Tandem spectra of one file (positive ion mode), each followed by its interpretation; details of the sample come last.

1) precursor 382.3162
81.0702: 3
83.0858: 3
85.1014: 18 C6H13+
89.0599: 100 C4H9O2+
95.0857: 3
101.0598: 5 C5H9O2+
107.0856: 3
109.1012: 3
119.0856: 2
121.1013: 3
123.0806: 3
127.0755: 3
127.1481: 2
133.0861: 56 C6H13O3+
151.0967: 5 C6H15O4+
177.1125: 10 C8H17O4+
195.1222: 3
215.2007: 7
239.1492: 27 C10H23O6+
259.2275: 3
287.2012: 3
297.1857: 2
315.1963: 3
319.2260: 3
333.1699: 3
333.2070: 3
347.2227: 5
365.2905: 32 C19H41O6+
Identity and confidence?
Likely formula C19H40O6 ([M+NH4]+, ion C19H44NO6+). Likely class: Organooxygen compounds. Confidence 0.98. Elutes at 607 s.
Ranked candidates for C19H40O6 [M+NH4]+: 0.30 3,6,9,12,15-Pentaoxatetracosan-1-ol, CCCCCCCCCOCCOCCOCCOCCOCCO; 0.05 CC(C)CCCCCCOCCOCCOCCOCCOCCO; 0.03 CCCCCC(C)CCOCCOCCOCCOCCOCCO; 0.62 none of these

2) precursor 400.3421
81.0701: 4
85.0286: 100 C4H5O2+
93.0699: 5 C7H9+
95.0856: 5 C7H11+
97.0649: 3
99.0442: 3
105.0700: 3
107.0856: 13 C8H11+
109.0649: 3
109.1014: 5 C8H13+
119.0856: 3
121.1013: 7 C9H13+
123.0805: 3
131.0856: 2
133.1012: 3
137.0963: 2
139.0755: 3
144.1021: 3
149.0963: 14 C10H13O+
167.1069: 6 C10H15O2+
181.1224: 3
273.1844: 3
283.2634: 4 C18H35O2+
333.2068: 4
341.2694: 6 C20H37O4+
351.2168: 2
365.2295: 2
400.3468: 56 precursor
Which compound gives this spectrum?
acylcarnitine; CAR 16:0; C23H45NO4; [M+H]+. Elutes at 607 s.

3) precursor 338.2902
81.0701: 3
83.0858: 2
85.1014: 19 C6H13+
89.0598: 100
95.0857: 4
107.0703: 6 C4H11O3+
107.0856: 3
109.1012: 3
121.1014: 3
123.0805: 2
123.1168: 2
133.0860: 43
151.0967: 6 C6H15O4+
159.1170: 2
171.1384: 5 C10H19O2+
177.1124: 9
195.1229: 43 C8H19O5+
215.2005: 5
229.1232: 2
271.1699: 2
275.2011: 3
289.1441: 2
289.1812: 3
303.1961: 4
303.2328: 3
321.2057: 3
321.2643: 42 C17H37O5+
Which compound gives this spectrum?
Likely formula C17H36O5 ([M+NH4]+, ion C17H40NO5+). Likely class: Organooxygen compounds. Confidence 0.98. Elutes at 607 s.
Ranked candidates for C17H36O5 [M+NH4]+: 0.34 2-[2-[2-(2-nonoxyethoxy)ethoxy]ethoxy]ethanol, CCCCCCCCCOCCOCCOCCOCCO; 0.06 2-[2-[2-[2-(7-methyloctoxy)ethoxy]ethoxy]ethoxy]ethanol, CC(C)CCCCCCOCCOCCOCCOCCO; 0.60 none of these

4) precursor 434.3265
81.0701: 4
85.0650: 3
93.0700: 7 C7H9+
95.0493: 3
95.0857: 4 C7H11+
105.0700: 3
107.0856: 4 C8H11+
109.0649: 3
109.1013: 4
112.1122: 100 C7H14N+
119.0857: 3
121.1013: 4
123.0806: 3
131.0859: 3
133.1013: 3
135.0807: 2
145.1011: 3
147.1168: 3
157.1013: 2
159.1171: 3
164.1435: 3
177.1275: 6 C12H17O+
385.2019: 3
398.3058: 8 C26H40NO2+
399.2108: 3
416.3171: 38 C26H42NO3+
417.2243: 3
434.3279: 85 precursor
What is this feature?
Composition C26H44NO4+; not identified further. Likely class: Steroids and steroid derivatives. Confidence 1.00. Elutes at 608 s.

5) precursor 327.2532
79.0545: 22 C6H7+
81.0701: 52 C6H9+
85.1013: 84 C6H13+
93.0700: 46 C7H9+
95.0856: 87 C7H11+
97.0649: 20 C6H9O+
97.1013: 20 C7H13+
99.0805: 19 C6H11O+
107.0856: 54 C8H11+
109.1012: 30 C8H13+
113.0962: 92 C7H13O+
119.0856: 23 C9H11+
121.1013: 100 C9H13+
123.1169: 22 C9H15+
131.0857: 21 C10H11+
133.1013: 22 C10H13+
135.1169: 18 C10H15+
139.1118: 75 C9H15O+
147.1169: 36 C11H15+
149.0963: 37 C10H13O+
155.1067: 24 C9H15O2+
165.1276: 33 C11H17O+
167.1068: 24 C10H15O2+
183.1381: 35 C11H19O2+
217.1426: 25
277.2164: 96 C18H29O2+
295.2258: 24
309.2434: 50 C19H33O3+
Identity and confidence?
Likely formula C19H34O4 ([M+H]+, ion C19H35O4+). Confidence 0.95. Elutes at 609 s.

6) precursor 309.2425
81.0701: 53 C6H9+
83.0858: 36 C6H11+
93.0700: 44 C7H9+
95.0856: 61 C7H11+
99.0805: 34 C6H11O+
105.0700: 32 C8H9+
107.0856: 55 C8H11+
109.1013: 62 C8H13+
111.0805: 32 C7H11O+
119.0857: 47 C9H11+
121.1012: 73 C9H13+
123.0806: 69 C8H11O+
123.1169: 31 C9H15+
125.0962: 33 C8H13O+
133.1014: 55 C10H13+
135.1169: 35 C10H15+
137.0962: 31 C9H13O+
139.0156: 74
147.1170: 39 C11H15+
149.0963: 36 C10H13O+
163.1119: 33 C11H15O+
165.1277: 30 C11H17O+
175.1122: 30
189.1276: 30
259.1695: 32
277.1804: 33
277.2172: 100 C18H29O2+
309.2440: 49 precursor
What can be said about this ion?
Composition C19H33O3+; not identified further. Confidence 1.00. Elutes at 609 s.

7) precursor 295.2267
81.0701: 31 C6H9+
83.0857: 20 C6H11+
85.0650: 13 C5H9O+
93.0699: 24 C7H9+
95.0856: 52 C7H11+
97.0649: 21 C6H9O+
107.0856: 42 C8H11+
109.1013: 78 C8H13+
111.0805: 14 C7H11O+
119.0855: 23 C9H11+
121.1012: 33 C9H13+
123.0805: 26 C8H11O+
123.1168: 25 C9H15+
125.0962: 21 C8H13O+
133.1013: 22 C10H13+
135.1169: 22 C10H15+
137.0962: 34 C9H13O+
147.1170: 19 C11H15+
149.1327: 100 C11H17+
151.1120: 15 C10H15O+
155.1068: 13 C9H15O2+
161.1326: 15 C12H17+
171.1188: 17
219.1748: 13 C15H23O+
263.1629: 25
277.2160: 45 C18H29O2+
278.2194: 26
295.2263: 33 precursor
Best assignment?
Composition C18H31O3+; not identified further. Confidence 1.00. May be an in-source fragment of scan 5. Elutes at 610 s.

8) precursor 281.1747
81.0701: 16 C6H9+
83.0858: 9 C6H11+
93.0700: 9 C7H9+
95.0856: 22 C7H11+
105.0700: 10 C8H9+
107.0857: 13 C8H11+
109.0651: 7 C7H9O+
109.1013: 21 C8H13+
119.0858: 11 C9H11+
121.1013: 16 C9H13+
123.0806: 9 C8H11O+
123.1169: 10 C9H15+
133.1013: 11 C10H13+
135.1170: 10 C10H15+
137.0963: 9 C9H13O+
147.1169: 11 C11H15+
149.1326: 8 C11H17+
161.0963: 100 C11H13O+
161.1324: 8 C12H17+
175.1481: 7 C13H19+
205.1225: 53 C13H17O2+
221.1328: 12
221.1542: 7 C14H21O2+
239.1440: 7
249.1489: 19 C15H21O3+
263.1425: 10
263.2011: 9
264.0970: 17
Identity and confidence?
Likely formula C16H24O4 ([M+H]+, ion C16H25O4+). Confidence 0.93. Elutes at 611 s.
Ranked candidates for C16H24O4 [M+H]+: 0.18 COCCOCCOC(=O)c1ccc(C(C)(C)C)cc1 (in silico); 0.82 none of these

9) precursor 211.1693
79.0544: 4 C6H7+
81.0701: 22 C6H9+
83.0492: 4 C5H7O+
83.0857: 19 C6H11+
85.0650: 7 C5H9O+
85.1013: 11 C6H13+
95.0492: 7 C6H7O+
95.0856: 69 C7H11+
97.1013: 20 C7H13+
99.0440: 4 C5H7O2+
99.0806: 4 C6H11O+
107.0855: 4 C8H11+
109.0649: 17 C7H9O+
109.1013: 56 C8H13+
111.1170: 4 C8H15+
113.0597: 9 C6H9O2+
123.0805: 38 C8H11O+
123.1168: 25 C9H15+
125.0598: 4 C7H9O2+
127.0754: 35 C7H11O2+
133.1013: 4 C10H13+
137.0962: 13 C9H13O+
141.0911: 18 C8H13O2+
151.1118: 6 C10H15O+
155.1066: 6 C9H15O2+
165.1639: 29 C12H21+
193.1591: 4 C13H21O+
211.1692: 100 precursor
Annotation?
Likely formula C13H22O2 ([M+H]+, ion C13H23O2+). Confidence 0.99. Elutes at 611 s.

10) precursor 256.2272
77.0223: 22
81.0701: 64 C6H9+
83.0857: 42 C6H11+
89.0598: 17
93.0699: 15 C7H9+
95.0856: 100 C7H11+
97.1013: 51 C7H13+
105.0699: 15 C8H9+
107.0857: 22 C8H11+
109.1014: 47 C8H13+
111.1168: 24 C8H15+
119.0855: 20 C9H11+
121.1015: 39 C9H13+
123.1169: 42 C9H15+
133.0858: 18
133.1013: 31 C10H13+
135.1170: 17 C10H15+
137.0962: 13 C9H13O+
137.1328: 22 C10H17+
139.1120: 18 C9H15O+
147.1169: 25
161.1325: 16 C12H17+
165.1277: 13
203.1797: 53 C15H23+
221.1901: 43 C15H25O+
239.1479: 19
239.2006: 20 C15H27O2+
256.2285: 29 precursor
Best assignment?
Composition C15H30NO2+; not identified further. Confidence 0.99. Elutes at 613 s.

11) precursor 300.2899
81.0701: 25 C6H9+
83.0857: 38 C6H11+
85.1013: 12 C6H13+
93.0700: 13 C7H9+
95.0856: 37 C7H11+
97.0649: 16 C6H9O+
97.1013: 41 C7H13+
100.0758: 14
107.0856: 14 C8H11+
109.1013: 32 C8H13+
111.0805: 15 C7H11O+
111.1170: 18 C8H15+
114.0915: 16
121.1013: 24 C9H13+
123.1169: 17 C9H15+
125.0962: 10 C8H13O+
135.1169: 24 C10H15+
139.0755: 17
149.1327: 17 C11H17+
163.1482: 15 C12H19+
165.1640: 11
209.1538: 14
233.1534: 11
247.2423: 29 C18H31+
251.1646: 12
265.2528: 29 C18H33O+
282.2794: 100 C18H36NO+
283.1916: 50
Annotation?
Composition C18H38NO2+; not identified further. Confidence 1.00. Elutes at 614 s.

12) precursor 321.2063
81.0701: 28 C6H9+
93.0700: 26 C7H9+
95.0856: 36 C7H11+
97.0285: 19 C5H5O2+
105.0700: 21 C8H9+
107.0856: 26 C8H11+
109.1012: 31 C8H13+
119.0857: 27 C9H11+
121.1013: 31 C9H13+
123.0805: 29 C8H11O+
123.1169: 19 C9H15+
133.1013: 24 C10H13+
135.1169: 21 C10H15+
145.1013: 20 C11H13+
147.1170: 24 C11H15+
159.1170: 22 C12H15+
173.1327: 21 C13H17+
175.1119: 26 C12H15O+
191.1431: 39 C13H19O+
219.1382: 77 C14H19O2+
243.1743: 20 C17H23O+
261.1862: 19
271.1706: 28
289.1811: 56 C18H25O3+
289.2281: 27
303.1965: 20 C19H27O3+
303.2332: 25
321.2069: 100 precursor
Which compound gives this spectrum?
Composition C19H29O4+; not identified further. Confidence 1.00. Elutes at 614 s.

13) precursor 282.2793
79.0545: 8 C6H7+
81.0701: 33 C6H9+
83.0857: 52 C6H11+
85.1013: 11 C6H13+
86.0602: 9 C4H8NO+
93.0700: 17 C7H9+
95.0856: 40 C7H11+
97.0649: 15 C6H9O+
97.1013: 50 C7H13+
100.0758: 20 C5H10NO+
107.0856: 19 C8H11+
109.1013: 26 C8H13+
111.0805: 18 C7H11O+
111.1169: 25 C8H15+
114.0915: 22 C6H12NO+
121.1013: 32 C9H13+
123.1169: 12 C9H15+
125.0962: 12 C8H13O+
128.1071: 14 C7H14NO+
135.1169: 34 C10H15+
139.1119: 11 C9H15O+
142.1228: 8 C8H16NO+
149.1326: 23 C11H17+
163.1483: 14
177.1639: 10
247.2422: 41 C18H31+
265.2528: 37 C18H33O+
282.2793: 100 precursor
What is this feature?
Composition C18H36NO+; not identified further. Likely class: Fatty Acyls. Confidence 1.00. Elutes at 616 s.

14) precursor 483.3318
81.0701: 73 C6H9+
83.0493: 65 C5H7O+
93.0701: 68 C7H9+
95.0492: 49 C6H7O+
95.0857: 85 C7H11+
97.0650: 52 C6H9O+
105.0701: 42 C8H9+
107.0856: 74 C8H11+
109.0650: 50 C7H9O+
109.1014: 68 C8H13+
119.0856: 66 C9H11+
121.1013: 75 C9H13+
123.0805: 86 C8H11O+
125.0598: 100 C7H9O2+
125.0962: 47 C8H13O+
131.0858: 39 C10H11+
133.1012: 65 C10H13+
135.1167: 59 C10H15+
143.0705: 62 C7H11O3+
145.1012: 59 C11H13+
147.1170: 46 C11H15+
159.1170: 45 C12H15+
173.1326: 42 C13H17+
223.0641: 71
224.0645: 52
225.0435: 62
226.0434: 49
465.3258: 79
Annotation?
Composition C27H47O7+; not identified further. Confidence 0.99. Elutes at 617 s.

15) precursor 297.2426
81.0701: 24 C6H9+
83.0857: 23 C6H11+
93.0700: 13 C7H9+
95.0856: 46 C7H11+
107.0856: 27 C8H11+
109.1013: 100 C8H13+
111.0805: 18 C7H11O+
121.1013: 31 C9H13+
123.1169: 30 C9H15+
133.1012: 13 C10H13+
135.1169: 21 C10H15+
137.0962: 46 C9H13O+
137.1325: 15 C10H17+
139.1118: 20 C9H15O+
149.1327: 45 C11H17+
151.1119: 13 C10H15O+
151.1483: 14 C11H19+
173.1326: 12
203.1797: 17 C15H23+
233.2265: 18 C17H29+
237.1279: 13
243.2109: 13 C18H27+
255.1744: 18
261.2215: 20 C18H29O+
265.1231: 12
279.1733: 12
279.2320: 96 C18H31O2+
280.2354: 12
What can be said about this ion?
Composition C18H33O3+; not identified further. Confidence 1.00. Elutes at 618 s.

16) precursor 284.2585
81.0701: 94 C6H9+
83.0857: 49 C6H11+
93.0699: 20 C7H9+
95.0856: 66 C7H11+
97.1012: 45 C7H13+
105.0699: 17 C8H9+
109.1012: 58 C8H13+
111.0805: 11 C7H11O+
111.1169: 24 C8H15+
119.0855: 17 C9H11+
121.1012: 18 C9H13+
123.1168: 56 C9H15+
125.1325: 13 C9H17+
133.1012: 22 C10H13+
135.1168: 15 C10H15+
137.1325: 16 C10H17+
141.1274: 100 C9H17O+
147.1169: 19 C11H15+
149.1325: 16 C11H17+
151.1482: 11 C11H19+
161.1326: 17
165.1275: 11
175.1482: 11
221.2267: 20 C16H29+
231.2109: 65 C17H27+
239.2372: 20 C16H31O+
249.2215: 54 C17H29O+
267.2319: 44 C17H31O2+
What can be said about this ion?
Composition C17H34NO2+; not identified further. Confidence 1.00. Elutes at 619 s.

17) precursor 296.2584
79.0544: 15 C6H7+
81.0701: 49 C6H9+
83.0857: 28 C6H11+
93.0699: 31 C7H9+
95.0856: 47 C7H11+
97.0648: 10 C6H9O+
97.1012: 11 C7H13+
107.0856: 32 C8H11+
109.1012: 33 C8H13+
111.0805: 8 C7H11O+
121.1012: 35 C9H13+
123.1168: 18 C9H15+
131.0856: 7 C10H11+
135.0806: 8 C9H11O+
135.1168: 40 C10H15+
137.1325: 11 C10H17+
141.1274: 15 C9H17O+
149.0962: 9 C10H13O+
149.1326: 13 C11H17+
153.1275: 75 C10H17O+
170.1176: 9 C9H16NO2+
183.1381: 7 C11H19O2+
233.2265: 19 C17H29+
243.2109: 17 C18H27+
251.2371: 12 C17H31O+
261.2215: 31 C18H29O+
279.2321: 100 C18H31O2+
296.2592: 27 precursor
What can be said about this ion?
Composition C18H34NO2+; not identified further. Confidence 1.00. Elutes at 621 s.

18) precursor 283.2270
81.0701: 71 C6H9+
83.0858: 47 C6H11+
93.0700: 40 C7H9+
95.0856: 100 C7H11+
97.0649: 34 C6H9O+
97.1013: 28 C7H13+
107.0856: 52 C8H11+
109.1013: 71 C8H13+
119.0856: 28 C9H11+
121.1013: 64 C9H13+
123.0805: 32 C8H11O+
123.1168: 45 C9H15+
135.1170: 41 C10H15+
147.1168: 29 C11H15+
149.1326: 30 C11H17+
195.1016: 65
209.1329: 38
223.1133: 40
223.1482: 48
223.1697: 40 C14H23O2+
227.1070: 65
237.1647: 28
241.1588: 46
251.1087: 58
251.1647: 76
265.1575: 61
265.2171: 83 C17H29O2+
266.1126: 91
What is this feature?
Composition C17H31O3+; not identified further. Confidence 0.99. Elutes at 623 s.

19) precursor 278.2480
79.0545: 18 C6H7+
81.0701: 99 C6H9+
83.0857: 12 C6H11+
93.0700: 32 C7H9+
95.0856: 100 C7H11+
105.0699: 12 C8H9+
107.0856: 32 C8H11+
109.1013: 54 C8H13+
119.0856: 15 C9H11+
121.1013: 39 C9H13+
123.1169: 32 C9H15+
131.0856: 15 C10H11+
133.1013: 14 C10H13+
135.1170: 30 C10H15+
137.1325: 16 C10H17+
143.1068: 23
145.1012: 19 C11H13+
147.1169: 15 C11H15+
149.1327: 25 C11H17+
159.1170: 17
161.1324: 14 C12H17+
163.1482: 25 C12H19+
173.1327: 20
177.1640: 17 C13H21+
187.1482: 13
243.2109: 43 C18H27+
261.2216: 73 C18H29O+
278.2480: 28 precursor
Which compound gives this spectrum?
Composition C18H32NO+; not identified further. Confidence 0.96. Elutes at 623 s.

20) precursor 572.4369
81.0702: 6 C6H9+
83.0857: 5 C6H11+
85.1014: 23 C6H13+
87.0443: 7 C4H7O2+
89.0598: 100 C4H9O2+
93.0702: 6 C7H9+
95.0492: 5 C6H7O+
95.0857: 8 C7H11+
97.0648: 5 C6H9O+
99.0442: 4 C5H7O2+
101.0598: 4 C5H9O2+
107.0855: 7 C8H11+
109.0650: 6 C7H9O+
109.1013: 5 C8H13+
117.0911: 9 C6H13O2+
119.0857: 6 C9H11+
121.1012: 7 C9H13+
123.0806: 7 C8H11O+
133.0861: 50 C6H13O3+
135.0804: 6 C9H11O+
149.0966: 5 C10H13O+
172.1333: 5 C9H18NO2+
177.0910: 4 C11H13O2+
177.1123: 15 C8H17O4+
221.1378: 4 C10H21O5+
229.2164: 8 C14H29O2+
273.2436: 5 C16H33O3+
555.4094: 7 C28H59O10+
What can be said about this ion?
Likely formula C28H58O10 ([M+NH4]+, ion C28H62NO10+). Likely class: Organooxygen compounds. Confidence 0.93. Elutes at 624 s.
Ranked candidates for C28H58O10 [M+NH4]+: 0.46 CCCCCCCCCCOCCOCCOCCOCCOCCOCCOCCOCCOCCO; 0.05 CC(C)CCCCCCCOCCOCCOCCOCCOCCOCCOCCOCCOCCO; 0.49 none of these

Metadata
Source given for the study: environmental samples
Mass spectrometer: Q Exactive
Study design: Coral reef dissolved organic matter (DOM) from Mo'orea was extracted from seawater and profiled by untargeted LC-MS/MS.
Setting: coral reef, Mo'orea
Material: seawater DOM (PPL extract)
Method: Q Exactive LC-MS/MS, PPL extract
Title: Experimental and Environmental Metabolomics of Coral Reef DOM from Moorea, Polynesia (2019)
